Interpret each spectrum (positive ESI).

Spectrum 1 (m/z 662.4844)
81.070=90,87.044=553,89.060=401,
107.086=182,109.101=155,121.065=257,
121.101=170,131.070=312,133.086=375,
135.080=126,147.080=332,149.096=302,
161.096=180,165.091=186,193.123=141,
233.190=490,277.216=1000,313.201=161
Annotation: C35H68NO10+; most likely C35H64O10 as [M+NH4]+. No structure assigned. Confidence 0.92. Eluted at 10.8 min.
Annotated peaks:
81.070: C6H9+
87.044: C4H7O2+
107.086: C8H11+
109.101: C8H13+
121.065: C8H9O+
121.101: C9H13+
131.070: C6H11O3+
135.080: C9H11O+
147.080: C10H11O+
149.096: C10H13O+
161.096: C11H13O+
165.091: C10H13O2+
193.123: C12H17O2+
233.190: C16H25O+
277.216: C18H29O2+
313.201: C17H29O5+

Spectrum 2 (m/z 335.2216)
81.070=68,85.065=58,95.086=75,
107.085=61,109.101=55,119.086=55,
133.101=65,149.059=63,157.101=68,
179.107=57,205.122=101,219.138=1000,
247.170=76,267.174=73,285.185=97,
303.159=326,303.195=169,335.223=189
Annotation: Composition C20H31O4+; not identified further. Confidence 1.00. Eluted at 10.8 min.
Annotated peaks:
81.070: C6H9+
85.065: C5H9O+
95.086: C7H11+
107.085: C8H11+
109.101: C8H13+
119.086: C9H11+
133.101: C10H13+
149.059: C9H9O2+
157.101: C12H13+
179.107: C11H15O2+
205.122: C13H17O2+
219.138: C14H19O2+
247.170: C16H23O2+ (C4H8O2 lost)
267.174: C19H23O+ (CH8O3 lost)
285.185: C19H25O2+ (CH6O2 lost)
303.195: C19H27O3+ (CH4O lost)
335.223: C20H31O4+ (precursor)

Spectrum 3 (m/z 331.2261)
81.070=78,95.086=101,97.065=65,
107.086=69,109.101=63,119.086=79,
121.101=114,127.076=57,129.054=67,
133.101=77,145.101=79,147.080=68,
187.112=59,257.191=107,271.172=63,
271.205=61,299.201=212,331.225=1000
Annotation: Composition C21H31O3+; not identified further. Confidence 1.00. Eluted at 10.8 min.
Annotated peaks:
81.070: C6H9+
95.086: C7H11+
97.065: C6H9O+
107.086: C8H11+
109.101: C8H13+
119.086: C9H11+
121.101: C9H13+
127.076: C7H11O2+
129.054: C6H9O3+
133.101: C10H13+
145.101: C11H13+
147.080: C10H11O+
187.112: C13H15O+
257.191: C18H25O+ (C3H6O2 lost)
299.201: C20H27O2+ (CH4O lost)
331.225: C21H31O3+ (precursor)

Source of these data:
Source given for the study: environmental samples
Mass spectrometer: Q Exactive
Material: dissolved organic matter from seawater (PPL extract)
Extract: solid phase extraction (PPL), methanol
Method: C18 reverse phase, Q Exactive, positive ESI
Project: Lab ETNP 2017 and 2018
